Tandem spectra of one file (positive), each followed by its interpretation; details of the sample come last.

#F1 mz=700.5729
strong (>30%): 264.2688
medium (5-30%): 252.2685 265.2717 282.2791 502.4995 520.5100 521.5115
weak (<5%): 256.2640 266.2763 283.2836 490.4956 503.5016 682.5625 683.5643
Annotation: Lipid: HexCer 18:1;O2/16:0 (C40H77NO8, [M+H]+). Retention time: 625 s.
Annotated peaks: m/z 252.2685 C17H34N+

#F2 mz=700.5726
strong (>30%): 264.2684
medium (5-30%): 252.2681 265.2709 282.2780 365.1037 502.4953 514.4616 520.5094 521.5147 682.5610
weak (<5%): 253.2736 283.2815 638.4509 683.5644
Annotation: Lipid: HexCer 18:1;O2/16:0 (C40H77NO8, [M+H]+). Retention time: 619 s.
Annotated peaks: m/z 682.5610 C40H76NO7+ (H2O lost) | m/z 502.4953 C34H64NO+ (C6H14O7 lost) | m/z 282.2780 C18H36NO+ | m/z 264.2684 C18H34N+ | m/z 252.2681 C17H34N+

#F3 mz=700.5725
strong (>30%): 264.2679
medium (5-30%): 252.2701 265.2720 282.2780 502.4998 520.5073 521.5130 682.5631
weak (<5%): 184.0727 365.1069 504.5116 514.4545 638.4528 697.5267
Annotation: Lipid: HexCer 18:1;O2/16:0 (C40H77NO8, [M+H]+). Double-bond positions are not determined. Retention time: 621 s.
Annotated peaks: m/z 520.5073 C34H66NO2+ (C6H12O6 lost) | m/z 282.2780 C18H36NO+ | m/z 264.2679 C18H34N+

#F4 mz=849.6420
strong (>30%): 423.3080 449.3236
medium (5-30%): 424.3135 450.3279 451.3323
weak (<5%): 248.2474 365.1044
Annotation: Unassigned. Retention time: 573 s.

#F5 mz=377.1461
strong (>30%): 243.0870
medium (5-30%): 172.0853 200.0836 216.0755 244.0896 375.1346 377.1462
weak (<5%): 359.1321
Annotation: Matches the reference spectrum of Riboflavin. Formula C17H20N4O6, ion [M+H]+, structure Cc1cc2nc3c(=O)[nH]c(=O)nc-3n(CC(O)C(O)C(O)CO)c2cc1C. Class: Pteridines and derivatives. Retention time: 195 s.
Annotated peaks: m/z 377.1462 C17H21N4O6+ precursor | m/z 359.1321 C17H19N4O5+ (H2O lost) | m/z 243.0870 C12H11N4O2+ (piece *n1c2nc(=O)[nH]c(=O)c-2nc2cc(C)c(C)cc21) | m/z 216.0755 C11H10N3O2+ (C6H11NO4 lost) | m/z 172.0853 C10H10N3+

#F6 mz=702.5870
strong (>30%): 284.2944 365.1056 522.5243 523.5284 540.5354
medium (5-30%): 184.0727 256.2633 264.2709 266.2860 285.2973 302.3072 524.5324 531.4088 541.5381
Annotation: C40H80NO8+; most likely C40H79NO8 as [M+H]+. No structure assigned. Class: Sphingolipids. Retention time: 636 s.
Annotated peaks: m/z 522.5243 C34H68NO2+ (C6H12O6 lost) | m/z 284.2944 C18H38NO+ | m/z 256.2633 C16H34NO+

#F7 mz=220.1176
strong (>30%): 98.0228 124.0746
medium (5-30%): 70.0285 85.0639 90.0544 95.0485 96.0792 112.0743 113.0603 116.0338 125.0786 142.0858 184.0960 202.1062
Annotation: [M+H]+ of C9H17NO5. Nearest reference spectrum pantothenic acid, CC(C)(CO)C(O)C(=O)NCCC(=O)O; the fit is partial, so an isomer is as likely. Belongs to Organic oxygen compounds / Organooxygen compounds. Retention time: 33 s.
Annotated peaks: m/z 202.1062 C9H16NO4+ (H2O lost) | m/z 184.0960 C9H14NO3+ (2 H2O lost) | m/z 142.0858 C7H12NO2+ (C2H6O3 lost) | m/z 124.0746 C7H10NO+ (C2H8O4 lost) | m/z 116.0338 C4H6NO3+ (C5H12O2 lost) | m/z 112.0743 C6H10NO+ (C3H8O4 lost) | m/z 98.0228 C4H4NO2+ (C5H14O3 lost) | m/z 95.0485 C6H7O+ (C3H11NO4 lost) | m/z 90.0544 C3H8NO2+ (C6H10O3 lost) | m/z 85.0639 C5H9O+ (C4H9NO4 lost) | m/z 70.0285 C3H4NO+ (C6H14O4 lost)

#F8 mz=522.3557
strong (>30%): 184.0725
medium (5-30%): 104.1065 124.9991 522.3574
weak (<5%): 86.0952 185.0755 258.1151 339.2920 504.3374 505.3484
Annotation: Level 3: LPC 18:1 | C26H52NO7P | [M+H]+. Retention time: 429 s.
Annotated peaks: m/z 522.3574 C26H53NO7P+ precursor | m/z 184.0725 C5H15NO4P+ | m/z 124.9991 C2H6O4P+ | m/z 104.1065 C5H14NO+ | m/z 86.0952 C5H12N+

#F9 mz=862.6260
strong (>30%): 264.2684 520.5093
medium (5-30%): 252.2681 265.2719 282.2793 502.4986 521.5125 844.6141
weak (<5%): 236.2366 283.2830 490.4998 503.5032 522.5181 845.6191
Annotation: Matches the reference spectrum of Hex2Cer 18:1;O2/16:0: C46H87NO13, ion [M+H]+. Belongs to dihexosylceramide. Retention time: 604 s.
Annotated peaks: m/z 844.6141 C46H86NO12+ (H2O lost) | m/z 264.2684 C18H34N+ | m/z 252.2681 C17H34N+

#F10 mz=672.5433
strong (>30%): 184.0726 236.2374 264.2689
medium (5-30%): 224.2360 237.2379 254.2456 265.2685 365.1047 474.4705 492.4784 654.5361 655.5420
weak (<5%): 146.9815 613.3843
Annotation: hexosylceramide; HexCer 32:1;O2; C38H73NO8; [M+H]+. Retention time: 593 s.
Annotated peaks: m/z 254.2456 C16H32NO+ | m/z 224.2360 C15H30N+

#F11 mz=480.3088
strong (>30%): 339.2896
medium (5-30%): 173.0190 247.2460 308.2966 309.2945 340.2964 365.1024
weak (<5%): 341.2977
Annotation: [M+H]+ of LPE 18:1, C23H46NO7P (rule-based lipid annotation). Retention time: 429 s.

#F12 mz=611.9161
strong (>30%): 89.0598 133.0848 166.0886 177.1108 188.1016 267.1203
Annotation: Unassigned. Retention time: 496 s.

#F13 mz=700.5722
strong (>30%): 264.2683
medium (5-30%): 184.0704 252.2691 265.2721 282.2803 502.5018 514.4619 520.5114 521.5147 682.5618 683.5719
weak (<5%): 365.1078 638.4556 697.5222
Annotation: Lipid: HexCer 18:1;O2/16:0 (C40H77NO8, [M+H]+). Retention time: 622 s.
Annotated peaks: m/z 264.2683 C18H34N+

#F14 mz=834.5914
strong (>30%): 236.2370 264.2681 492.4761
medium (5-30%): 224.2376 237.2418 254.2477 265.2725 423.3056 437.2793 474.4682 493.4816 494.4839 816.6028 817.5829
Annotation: C44H84NO13+; most likely C44H83NO13 as [M+H]+. No structure assigned. Class: Sphingolipids. Retention time: 570 s.
Annotated peaks: m/z 492.4761 C32H62NO2+ | m/z 264.2681 C18H34N+ | m/z 254.2477 C16H32NO+ | m/z 236.2370 C16H30N+

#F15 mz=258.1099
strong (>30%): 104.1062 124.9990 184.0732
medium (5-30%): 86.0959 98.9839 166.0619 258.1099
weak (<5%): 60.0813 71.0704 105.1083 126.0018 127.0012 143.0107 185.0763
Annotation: Putatively Glycero-3-phosphocholine (C8H20NO6P, [M+H]+): C[N+](C)(C)CCOP(=O)([O-])OCC(O)CO No standard was run, so an isomer is possible. Compound class: Lipids and lipid-like molecules > Glycerophospholipids. Retention time: 17 s.
Annotated peaks: m/z 258.1099 C8H21NO6P+ precursor | m/z 184.0732 C5H15NO4P+ phosphocholine head group | m/z 166.0619 C5H13NO3P+ (piece *P(=O)([O-])OCC[N+](C)(C)C) | m/z 124.9990 C2H6O4P+ (C6H15NO2 lost) | m/z 104.1062 C5H14NO+ choline | m/z 98.9839 H4O4P+ (C8H17NO2 lost) | m/z 86.0959 C5H12N+ (C3H9O6P lost) | m/z 60.0813 C3H10N+ protonated trimethylamine

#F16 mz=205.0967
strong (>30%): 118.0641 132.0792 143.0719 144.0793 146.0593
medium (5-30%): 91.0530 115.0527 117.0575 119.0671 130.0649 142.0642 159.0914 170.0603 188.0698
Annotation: Putatively Tryptophan (C11H12N2O2, [M+H]+): NC(Cc1c[nH]c2ccccc12)C(=O)O. Belongs to Indoles and derivatives. Retention time: 50 s.
Annotated peaks: m/z 188.0698 C11H10NO2+ (NH3 lost) | m/z 159.0914 C10H11N2+ tryptophan immonium | m/z 146.0593 C9H8NO+ (C2H5NO lost) | m/z 144.0793 C10H10N+ (CH3NO2 lost) | m/z 143.0719 C10H9N+• | m/z 142.0642 C10H8N+ (CH5NO2 lost) | m/z 132.0792 C9H10N+ (piece *Cc1c[nH]c2ccccc12) | m/z 130.0649 C9H8N+ indolylmethyl (quinolinium) | m/z 118.0641 C8H8N+ (piece *c1c[nH]c2ccccc12) | m/z 117.0575 C8H7N+• | m/z 115.0527 C9H7+ (C2H6N2O2 lost) | m/z 91.0530 C7H7+ (C4H6N2O2 lost)

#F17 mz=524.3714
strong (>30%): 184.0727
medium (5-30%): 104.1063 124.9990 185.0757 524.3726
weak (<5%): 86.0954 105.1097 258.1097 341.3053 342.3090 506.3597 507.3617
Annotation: Level 3: LPC 18:0 | C26H54NO7P | [M+H]+. The spectrum gives chain length, not branching or attachment site. Retention time: 458 s.
Annotated peaks: m/z 524.3726 C26H55NO7P+ precursor | m/z 184.0727 C5H15NO4P+ | m/z 124.9990 C2H6O4P+ | m/z 104.1063 C5H14NO+

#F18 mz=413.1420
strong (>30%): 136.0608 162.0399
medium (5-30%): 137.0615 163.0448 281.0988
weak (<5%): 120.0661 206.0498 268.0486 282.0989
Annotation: Level 2: N6-Threonylcarbamoyladenosine | C15H20N6O8 | [M+H]+ | CC(O)C(NC(=O)Nc1ncnc2c1ncn2C1OC(CO)C(O)C1O)C(=O)O No standard was run, so an isomer is possible. (Purine nucleosides). Retention time: 131 s.
Annotated peaks: m/z 281.0988 C10H13N6O4+ (piece *n1cnc2c(NC(=O)NC(C(=O)O)C(C)O)ncnc21) | m/z 162.0399 C6H4N5O+ | m/z 136.0608 C5H6N5+ protonated adenine

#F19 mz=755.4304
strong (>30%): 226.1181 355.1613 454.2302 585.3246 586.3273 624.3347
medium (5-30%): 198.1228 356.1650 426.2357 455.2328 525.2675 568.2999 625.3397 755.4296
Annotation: C34H59N8O11+; most likely C34H58N8O11 as [M+H]+. No structure assigned. Retention time: 239 s.
Annotated peaks: m/z 755.4296 C34H59N8O11+ precursor | m/z 568.2999 C31H42N3O7+ (C3H17N5O4 lost) | m/z 525.2675 C27H41O10+ | m/z 454.2302 C22H34N2O8+• | m/z 426.2357 C24H32N3O4+ | m/z 355.1613 C16H19N8O2+ | m/z 226.1181 C10H16N3O3+ | m/z 198.1228 C9H16N3O2+

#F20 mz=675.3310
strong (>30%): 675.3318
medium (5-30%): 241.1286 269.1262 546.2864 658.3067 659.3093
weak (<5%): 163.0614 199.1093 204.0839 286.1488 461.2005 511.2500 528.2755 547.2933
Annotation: Formula only (level 4): ion C31H42F3N10O4+; adduct uncertain. Retention time: 32 s.
Annotated peaks: m/z 675.3318 C31H42F3N10O4+ precursor | m/z 658.3067 C31H39F3N9O4+ (NH3 lost) | m/z 286.1488 C11H20N5O4+

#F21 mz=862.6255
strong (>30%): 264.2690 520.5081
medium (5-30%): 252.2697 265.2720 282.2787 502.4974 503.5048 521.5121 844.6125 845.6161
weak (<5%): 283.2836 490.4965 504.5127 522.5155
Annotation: Lipid Hex2Cer 18:1;O2/16:0 (C46H87NO13, [M+H]+), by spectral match. Belongs to dihexosylceramide. Retention time: 599 s.
Annotated peaks: m/z 844.6125 C46H86NO12+ (H2O lost) | m/z 520.5081 C34H66NO2+ | m/z 504.5127 C34H66NO+ | m/z 502.4974 C34H64NO+ | m/z 490.4965 C33H64NO+ | m/z 282.2787 C18H36NO+

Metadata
Source: Bos taurus (cow) with fermenting bacteria
Instrument: maXis
Run details: extract: ethanol-water (19:1); brand: homemade (Horizon milk + Voskos yogurt); method: C18 reverse phase, positive ESI, maXis Impact; material: milk with yogurt culture
Dataset: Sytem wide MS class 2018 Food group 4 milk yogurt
